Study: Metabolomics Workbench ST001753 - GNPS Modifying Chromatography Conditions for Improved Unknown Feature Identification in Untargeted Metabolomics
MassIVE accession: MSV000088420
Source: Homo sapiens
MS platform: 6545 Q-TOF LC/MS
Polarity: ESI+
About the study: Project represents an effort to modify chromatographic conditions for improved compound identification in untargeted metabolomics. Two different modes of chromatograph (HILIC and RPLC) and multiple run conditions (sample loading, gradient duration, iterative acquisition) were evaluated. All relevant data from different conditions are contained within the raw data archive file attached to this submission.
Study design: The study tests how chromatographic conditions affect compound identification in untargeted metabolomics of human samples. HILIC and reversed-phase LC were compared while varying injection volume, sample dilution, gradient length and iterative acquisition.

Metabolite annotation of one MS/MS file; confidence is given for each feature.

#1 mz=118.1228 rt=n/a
strong (>30%): 44.050 [C2H6N+ (loss of C4H10O)] 58.065 [C3H8N+ (loss of C3H8O)] 59.073 72.081 [C4H10N+ (loss of C2H6O)] 100.112 [C6H14N+ (loss of H2O)]
medium (5-30%): 45.034 [C2H5O+ (loss of C4H11N)] 67.936 72.937 74.096 [C4H12N+ (loss of C2H4O)] 118.122 [C6H16NO+ precursor]
ID: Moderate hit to N,N-Diethylethanolamine, CCN(CC)CCO; C6H15NO as [M+H]+. The formula is firmer than the structure. Compound class: Organic nitrogen compounds > Organonitrogen compounds.

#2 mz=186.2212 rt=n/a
strong (>30%): 130.159 [C8H20N+ (loss of C4H8)] 186.221 [C12H28N+ precursor]
medium (5-30%): 41.039 [C3H5+] 57.070 [C4H9+] 74.097 [C4H12N+]
weak (<5%): 72.080 [C4H10N+] 80.058 128.143 [C8H18N+ (loss of C4H10)] 131.049 142.908
ID: Ion formula C12H28N+; adduct and structure open. Likely class: Organonitrogen compounds. Estimated probability 1.00.

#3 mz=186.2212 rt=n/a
strong (>30%): 41.039 [C3H5+] 57.070 [C4H9+] 130.159 [C8H20N+ (loss of C4H8)] 186.222 [C12H28N+ precursor]
medium (5-30%): 74.097 [C4H12N+] 142.876
weak (<5%): 72.936 84.082 128.143
ID: Ion formula C12H28N+; adduct and structure open. Likely class: Organonitrogen compounds. Estimated probability 1.00.

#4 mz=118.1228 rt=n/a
strong (>30%): 44.050 [C2H6N+ (loss of C4H10O)] 45.034 [C2H5O+ (loss of C4H11N)] 58.065 [C3H8N+ (loss of C3H8O)] 59.073 72.081 [C4H10N+ (loss of C2H6O)] 100.112 [C6H14N+ (loss of H2O)]
medium (5-30%): 46.066 [C2H8N+ (loss of C4H8O)] 72.937 74.097 [C4H12N+ (loss of C2H4O)] 118.122 [C6H16NO+ precursor]
ID: [M+H]+ of C6H15NO. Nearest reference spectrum N,N-Diethylethanolamine, CCN(CC)CCO; the fit is partial, so an isomer is as likely.

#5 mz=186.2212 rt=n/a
strong (>30%): 57.070 [C4H9+] 130.159 [C8H20N+ (loss of C4H8)] 186.221 [C12H28N+ precursor]
medium (5-30%): 41.039 [C3H5+] 55.935 72.080 [C4H10N+] 74.097 [C4H12N+]
weak (<5%): 72.937 86.097 168.078
ID: Ion formula C12H28N+; adduct and structure open. Estimated probability 1.00.

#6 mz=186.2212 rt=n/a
strong (>30%): 74.097 [C4H12N+] 130.159 [C8H20N+ (loss of C4H8)] 186.221 [C12H28N+ precursor]
medium (5-30%): 41.039 [C3H5+] 57.070 [C4H9+]
weak (<5%): 72.082 [C4H10N+] 86.097 [C5H12N+] 97.970 100.931 168.099
ID: Ion formula C12H28N+; adduct and structure open. Likely class: Organonitrogen compounds. Estimated probability 1.00.

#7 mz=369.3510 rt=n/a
strong (>30%): 57.070 [C4H9+] 71.084 [C5H11+] 95.086 [C7H11+] 123.115 133.101 [C10H13+] 135.115 147.115 161.133 [C12H17+] 273.259 369.349 [C27H45+ precursor]
ID: Ion formula C27H45+; adduct and structure open. Estimated probability 1.00.
Candidates, with the chance of each: Cholesterol, CC(C)CCCC(C)C1CCC2C3CC=C4CC(O)CCC4(C)C3CCC12C as [M+H-H2O]+ (0.21) | CC(C)CCCC(C)C1CCC2C3=CCC4CC=CCC4(C)C3CCC21C as [M+H]+ (0.14) | CC(C)CCCC(C)C1CCC2C3C(O)CC4=CCCCC4(C)C3CCC12C as [M+H-H2O]+ (0.05) | something else (0.60)

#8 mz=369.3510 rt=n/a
strong (>30%): 57.070 [C4H9+] 83.086 [C6H11+] 111.116 [C8H15+] 147.116 [C11H15+] 189.164 [C14H21+] 215.179 [C16H23+] 233.227 [C17H29+] 287.273 [C21H35+ (loss of C6H10)] 369.353 [C27H45+ precursor]
medium (5-30%): 304.295
ID: Ion formula C27H45+; adduct and structure open. Estimated probability 0.94.

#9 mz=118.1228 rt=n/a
strong (>30%): 44.050 [C2H6N+ (loss of C4H10O)] 45.034 [C2H5O+ (loss of C4H11N)] 58.065 [C3H8N+ (loss of C3H8O)] 59.073 72.081 [C4H10N+ (loss of C2H6O)] 100.112 [C6H14N+ (loss of H2O)] 118.123 [C6H16NO+ precursor]
medium (5-30%): 71.929 72.936 74.096 [C4H12N+ (loss of C2H4O)]
ID: Tentative: N,N-Diethylethanolamine (C6H15NO, [M+H]+), CCN(CC)CCO, or a close isomer.

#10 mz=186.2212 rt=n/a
strong (>30%): 41.039 [C3H5+] 57.070 [C4H9+] 74.097 [C4H12N+] 130.159 [C8H20N+ (loss of C4H8)] 186.221 [C12H28N+ precursor]
medium (5-30%): 140.910
weak (<5%): 83.058 86.098 96.922 113.965
ID: Ion formula C12H28N+; adduct and structure open. Likely class: Organonitrogen compounds. Estimated probability 1.00.

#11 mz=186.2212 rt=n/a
strong (>30%): 57.070 [C4H9+] 130.159 [C8H20N+ (loss of C4H8)] 186.221 [C12H28N+ precursor]
medium (5-30%): 41.039 [C3H5+] 74.095 140.140
weak (<5%): 44.050 [C2H6N+] 70.064 84.959 86.097 [C5H12N+]
ID: Ion formula C12H28N+; adduct and structure open. Likely class: Organonitrogen compounds. Estimated probability 1.00.

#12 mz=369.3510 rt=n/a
strong (>30%): 81.069 [C6H9+] 95.086 [C7H11+] 97.100 [C7H13+] 111.115 147.117 [C11H15+] 163.146 175.145 273.261 287.277 369.349 [C27H45+ precursor]
ID: Ion formula C27H45+; adduct and structure open. Estimated probability 1.00.
Candidates, with the chance of each: Cholesterol, CC(C)CCCC(C)C1CCC2C3CC=C4CC(O)CCC4(C)C3CCC12C as [M+H-H2O]+ (0.10) | Cholest-14-en-3-ol, CC(C)CCCC(C)C1CC=C2C3CCC4CC(O)CCC4(C)C3CCC21C as [M+H-H2O]+ (0.05) | 5alpha-cholest-7-en-3beta-ol, CC(C)CCCC(C)C1CCC2C3=CCC4CC(O)CCC4(C)C3CCC21C as [M+H-H2O]+ (0.04) | CC(C)CCCC(C)C1CCC2C3C(O)CC4=CCCCC4(C)C3CCC12C as [M+H-H2O]+ (0.04) | C=C(CCCC(C)C)C1CCC2C3CC=C4CCCCC4(C)C3CCC12C as [M+H]+ (0.03) | something else (0.74)

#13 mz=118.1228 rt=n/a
strong (>30%): 44.050 [C2H6N+ (loss of C4H10O)] 45.034 [C2H5O+ (loss of C4H11N)] 58.066 [C3H8N+ (loss of C3H8O)] 59.073 72.081 [C4H10N+ (loss of C2H6O)] 74.097 [C4H12N+ (loss of C2H4O)] 100.112 [C6H14N+ (loss of H2O)]
medium (5-30%): 71.929 72.937 118.122 [C6H16NO+ precursor]
ID: [M+H]+, C6H15NO, CCN(CC)CCO, N,N-Diethylethanolamine [level 2] Stereochemistry is not determined.

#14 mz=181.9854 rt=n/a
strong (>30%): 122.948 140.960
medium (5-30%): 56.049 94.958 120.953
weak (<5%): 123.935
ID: No confident match or formula.

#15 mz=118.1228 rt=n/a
strong (>30%): 44.050 [C2H6N+ (loss of C4H10O)] 45.034 [C2H5O+ (loss of C4H11N)] 58.065 [C3H8N+ (loss of C3H8O)] 59.074 72.081 [C4H10N+ (loss of C2H6O)] 100.112 [C6H14N+ (loss of H2O)]
medium (5-30%): 46.065 [C2H8N+ (loss of C4H8O)] 72.937 74.097 [C4H12N+ (loss of C2H4O)] 118.123 [C6H16NO+ precursor]
ID: Tentative: N,N-Diethylethanolamine (C6H15NO, [M+H]+), CCN(CC)CCO, or a close isomer.

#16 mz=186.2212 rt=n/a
strong (>30%): 57.070 [C4H9+] 130.159 [C8H20N+ (loss of C4H8)] 186.220 [C12H28N+ precursor]
medium (5-30%): 41.039 [C3H5+] 56.942 74.097 [C4H12N+]
weak (<5%): 68.981 72.081 [C4H10N+] 86.098 128.144
ID: Ion formula C12H28N+; adduct and structure open. Likely class: Organonitrogen compounds. Estimated probability 1.00.

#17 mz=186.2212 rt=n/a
strong (>30%): 130.158 [C8H20N+ (loss of C4H8)] 186.221 [C12H28N+ precursor]
medium (5-30%): 41.039 [C3H5+] 57.070 [C4H9+] 74.097 [C4H12N+]
weak (<5%): 43.054 [C3H7+] 56.966 86.096 [C5H12N+] 92.968 128.138
ID: Ion formula C12H28N+; adduct and structure open. Likely class: Organonitrogen compounds. Estimated probability 1.00.

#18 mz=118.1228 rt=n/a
strong (>30%): 44.050 [C2H6N+ (loss of C4H10O)] 45.034 [C2H5O+ (loss of C4H11N)] 58.066 [C3H8N+ (loss of C3H8O)] 59.073 72.081 [C4H10N+ (loss of C2H6O)] 100.112 [C6H14N+ (loss of H2O)]
medium (5-30%): 71.929 72.937 74.096 [C4H12N+ (loss of C2H4O)] 118.122 [C6H16NO+ precursor]
ID: Level 3: C6H15NO | [M+H]+ | N,N-Diethylethanolamine or isomer | CCN(CC)CCO. Belongs to Organic nitrogen compounds > Organonitrogen compounds.

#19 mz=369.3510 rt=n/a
strong (>30%): 83.086 [C6H11+] 109.101 [C8H13+] 149.131 161.133 229.195 [C17H25+] 369.351 [C27H45+ precursor]
medium (5-30%): 95.086 [C7H11+] 135.115 189.163 [C14H21+] 273.257 [C20H33+ (loss of C7H12)]
ID: Ion formula C27H45+; adduct and structure open. Likely class: Steroids and steroid derivatives. Estimated probability 0.96.
Candidates, with the chance of each: CC(C)CCCC(C)C1=CCC2C3CCC4=CCCCC4(C)C3CCC12C as [M+H]+ (0.13) | Cholesterol, CC(C)CCCC(C)C1CCC2C3CC=C4CC(O)CCC4(C)C3CCC12C as [M+H-H2O]+ (0.07) | something else (0.80)

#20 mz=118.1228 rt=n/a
strong (>30%): 44.050 [C2H6N+ (loss of C4H10O)] 45.034 [C2H5O+ (loss of C4H11N)] 58.066 [C3H8N+ (loss of C3H8O)] 59.073 72.081 [C4H10N+ (loss of C2H6O)] 100.112 [C6H14N+ (loss of H2O)] 118.123 [C6H16NO+ precursor]
medium (5-30%): 71.930 72.937 74.097
ID: Formula C6H15NO, ion [M+H]+. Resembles N,N-Diethylethanolamine (CCN(CC)CCO) but not peak for peak; possibly an isomer.

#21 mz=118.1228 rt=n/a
strong (>30%): 44.050 [C2H6N+ (loss of C4H10O)] 45.034 [C2H5O+ (loss of C4H11N)] 58.065 [C3H8N+ (loss of C3H8O)] 59.073 72.081 [C4H10N+ (loss of C2H6O)] 100.112 [C6H14N+ (loss of H2O)]
medium (5-30%): 46.066 [C2H8N+ (loss of C4H8O)] 72.937 74.096 [C4H12N+ (loss of C2H4O)] 118.122 [C6H16NO+ precursor]
ID: Formula C6H15NO, ion [M+H]+. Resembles N,N-Diethylethanolamine (CCN(CC)CCO) but not peak for peak; possibly an isomer. Class: Organic nitrogen compounds / Organonitrogen compounds.

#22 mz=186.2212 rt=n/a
strong (>30%): 57.070 [C4H9+] 130.159 [C8H20N+ (loss of C4H8)] 186.221 [C12H28N+ precursor]
medium (5-30%): 55.934 74.097 [C4H12N+] 100.965 128.143 [C8H18N+ (loss of C4H10)] 140.910
weak (<5%): 43.055 [C3H7+] 113.963
ID: Ion formula C12H28N+; adduct and structure open. Likely class: Organonitrogen compounds. Estimated probability 1.00.

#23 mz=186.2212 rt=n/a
strong (>30%): 57.070 [C4H9+] 130.159 [C8H20N+ (loss of C4H8)] 186.221 [C12H28N+ precursor]
medium (5-30%): 41.040 74.097 [C4H12N+] 84.961
weak (<5%): 44.050 69.071 72.077 84.044
ID: Ion formula C12H28N+; adduct and structure open. Estimated probability 1.00.

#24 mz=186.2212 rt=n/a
strong (>30%): 57.071 [C4H9+] 130.159 [C8H20N+ (loss of C4H8)] 186.221 [C12H28N+ precursor]
medium (5-30%): 41.039 [C3H5+] 69.068 74.096 [C4H12N+] 86.096 [C5H12N+] 104.071 113.942 128.141
ID: Ion formula C12H28N+; adduct and structure open. Likely class: Organonitrogen compounds. Estimated probability 1.00.

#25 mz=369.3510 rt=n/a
strong (>30%): 67.053 [C5H7+] 95.085 [C7H11+] 109.101 [C8H13+] 135.116 [C10H15+] 147.117 [C11H15+] 233.224 369.352 [C27H45+ precursor]
medium (5-30%): 161.130 201.167 215.178 [C16H23+]
ID: Ion formula C27H45+; adduct and structure open. Likely class: Steroids and steroid derivatives. Estimated probability 1.00.

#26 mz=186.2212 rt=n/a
strong (>30%): 57.070 [C4H9+] 130.159 [C8H20N+ (loss of C4H8)] 186.221 [C12H28N+ precursor]
medium (5-30%): 41.039 [C3H5+] 74.096 [C4H12N+]
weak (<5%): 72.988 84.959 112.922 113.962 128.144 [C8H18N+ (loss of C4H10)]
ID: Ion formula C12H28N+; adduct and structure open. Likely class: Organonitrogen compounds. Estimated probability 1.00.

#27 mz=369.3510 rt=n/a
strong (>30%): 71.085 [C5H11+] 121.101 [C9H13+] 147.114 161.131 [C12H17+] 369.350 [C27H45+ precursor]
medium (5-30%): 69.071 [C5H9+] 81.068 95.085 [C7H11+] 107.085 [C8H11+] 135.116 [C10H15+]
ID: Ion formula C27H45+; adduct and structure open. Likely class: Steroids and steroid derivatives. Estimated probability 0.97.
Candidates, with the chance of each: CC(C)CCCC(C)C1CCC2C3=C(CCC21C)C1(C)CCCCC1=CC3 as [M+H]+ (0.20) | Cholesterol, CC(C)CCCC(C)C1CCC2C3CC=C4CC(O)CCC4(C)C3CCC12C as [M+H-H2O]+ (0.03) | something else (0.77)

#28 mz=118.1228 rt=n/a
strong (>30%): 44.050 [C2H6N+ (loss of C4H10O)] 45.034 [C2H5O+ (loss of C4H11N)] 58.066 [C3H8N+ (loss of C3H8O)] 59.073 72.081 [C4H10N+ (loss of C2H6O)] 100.112 [C6H14N+ (loss of H2O)]
medium (5-30%): 46.066 [C2H8N+ (loss of C4H8O)] 72.937 74.097 [C4H12N+ (loss of C2H4O)] 118.121 [C6H16NO+ precursor]
ID: Tentative: N,N-Diethylethanolamine (C6H15NO, [M+H]+), CCN(CC)CCO, or a close isomer.

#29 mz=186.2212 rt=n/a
strong (>30%): 57.070 [C4H9+] 74.097 [C4H12N+] 130.159 [C8H20N+ (loss of C4H8)] 186.221 [C12H28N+ precursor]
medium (5-30%): 41.039 [C3H5+] 128.142 [C8H18N+ (loss of C4H10)]
weak (<5%): 56.964 84.961 97.970 140.914
ID: Ion formula C12H28N+; adduct and structure open. Estimated probability 1.00.

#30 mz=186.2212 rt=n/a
strong (>30%): 41.039 [C3H5+] 57.071 [C4H9+] 130.159 [C8H20N+ (loss of C4H8)] 186.221 [C12H28N+ precursor]
medium (5-30%): 70.065 74.096 [C4H12N+]
weak (<5%): 98.955 100.932 142.045 154.975
ID: Ion formula C12H28N+; adduct and structure open. Estimated probability 1.00.

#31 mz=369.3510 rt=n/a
strong (>30%): 81.070 [C6H9+] 119.083 121.101 [C9H13+] 135.116 [C10H15+] 147.117 [C11H15+] 161.131 [C12H17+] 175.149 189.162 369.349 [C27H45+ precursor]
medium (5-30%): 109.099
ID: Ion formula C27H45+; adduct and structure open. Likely class: Steroids and steroid derivatives. Estimated probability 0.99.
Candidates, with the chance of each: Cholesterol, CC(C)CCCC(C)C1CCC2C3CC=C4CC(O)CCC4(C)C3CCC12C as [M+H-H2O]+ (0.13) | CC(C)CCCC(C)C1CCC2C3C=CC4=CCCCC4(C)C3CCC12C as [M+H]+ (0.10) | CC(C)CCCC(C)C1CCC2C3CC(O)C4=CCCCC4(C)C3CCC12C as [M+H-H2O]+ (0.09) | C=C(CCCC(C)C)C1CCC2C3CC=C4CCCCC4(C)C3CCC12C as [M+H]+ (0.04) | something else (0.64)

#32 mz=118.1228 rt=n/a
strong (>30%): 44.050 [C2H6N+ (loss of C4H10O)] 45.034 [C2H5O+ (loss of C4H11N)] 58.066 [C3H8N+ (loss of C3H8O)] 59.073 72.081 [C4H10N+ (loss of C2H6O)] 74.097 [C4H12N+ (loss of C2H4O)] 100.112 [C6H14N+ (loss of H2O)] 118.123 [C6H16NO+ precursor]
medium (5-30%): 46.066 [C2H8N+ (loss of C4H8O)] 72.937
ID: Level 3: C6H15NO | [M+H]+ | N,N-Diethylethanolamine or isomer | CCN(CC)CCO. Compound class: Organic nitrogen compounds > Organonitrogen compounds.

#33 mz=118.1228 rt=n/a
strong (>30%): 44.050 [C2H6N+ (loss of C4H10O)] 45.034 [C2H5O+ (loss of C4H11N)] 58.065 [C3H8N+ (loss of C3H8O)] 59.073 72.081 [C4H10N+ (loss of C2H6O)] 100.112 [C6H14N+ (loss of H2O)]
medium (5-30%): 71.929 72.937 74.097 [C4H12N+ (loss of C2H4O)] 118.122 [C6H16NO+ precursor]
ID: [M+H]+ of C6H15NO. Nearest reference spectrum N,N-Diethylethanolamine, CCN(CC)CCO; the fit is partial, so an isomer is as likely. Class: Organonitrogen compounds.

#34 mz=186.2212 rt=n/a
strong (>30%): 57.070 [C4H9+] 74.097 [C4H12N+] 130.158 [C8H20N+ (loss of C4H8)] 186.220 [C12H28N+ precursor]
medium (5-30%): 41.039 [C3H5+] 140.910
weak (<5%): 51.938 111.897 124.896
ID: Ion formula C12H28N+; adduct and structure open. Likely class: Organonitrogen compounds. Estimated probability 1.00.

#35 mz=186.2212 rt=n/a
strong (>30%): 57.070 [C4H9+] 130.158 [C8H20N+ (loss of C4H8)] 186.222 [C12H28N+ precursor]
medium (5-30%): 41.039 [C3H5+] 44.050 [C2H6N+] 74.096 [C4H12N+]
weak (<5%): 55.934 72.936 78.984 128.145
ID: Ion formula C12H28N+; adduct and structure open. Estimated probability 1.00.

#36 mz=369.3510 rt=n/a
strong (>30%): 57.070 [C4H9+] 71.086 [C5H11+] 81.072 97.099 109.100 [C8H13+] 119.084 [C9H11+] 147.116 [C11H15+] 161.134 203.177 369.349 [C27H45+ precursor]
ID: Ion formula C27H45+; adduct and structure open. Likely class: Steroids and steroid derivatives. Estimated probability 0.99.
Candidates, with the chance of each: CC(C)CCCC(C)C1CCC2C3CC=C4C(CO)CCC4(C)C3CCC12C as [M+H-H2O]+ (0.08) | Cholesterol, CC(C)CCCC(C)C1CCC2C3CC=C4CC(O)CCC4(C)C3CCC12C as [M+H-H2O]+ (0.07) | CC(C)CCCC(C)C1CCC2C3C=CC4=CCCCC4(C)C3CCC12C as [M+H]+ (0.05) | something else (0.80)

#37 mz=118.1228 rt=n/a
strong (>30%): 44.050 [C2H6N+ (loss of C4H10O)] 45.034 [C2H5O+ (loss of C4H11N)] 58.065 [C3H8N+ (loss of C3H8O)] 59.073 72.081 [C4H10N+ (loss of C2H6O)] 100.112 [C6H14N+ (loss of H2O)]
medium (5-30%): 46.066 [C2H8N+ (loss of C4H8O)] 72.937 74.097 [C4H12N+ (loss of C2H4O)] 118.123 [C6H16NO+ precursor]
ID: C6H15NO, [M+H]+: N,N-Diethylethanolamine or an isomer (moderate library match). CCN(CC)CCO

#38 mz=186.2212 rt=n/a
strong (>30%): 130.159 [C8H20N+ (loss of C4H8)] 186.221 [C12H28N+ precursor]
medium (5-30%): 41.039 [C3H5+] 57.070 [C4H9+] 74.096 [C4H12N+]
weak (<5%): 56.942 70.067 72.936 84.958 144.170
ID: Ion formula C12H28N+; adduct and structure open. Likely class: Organonitrogen compounds. Estimated probability 1.00.
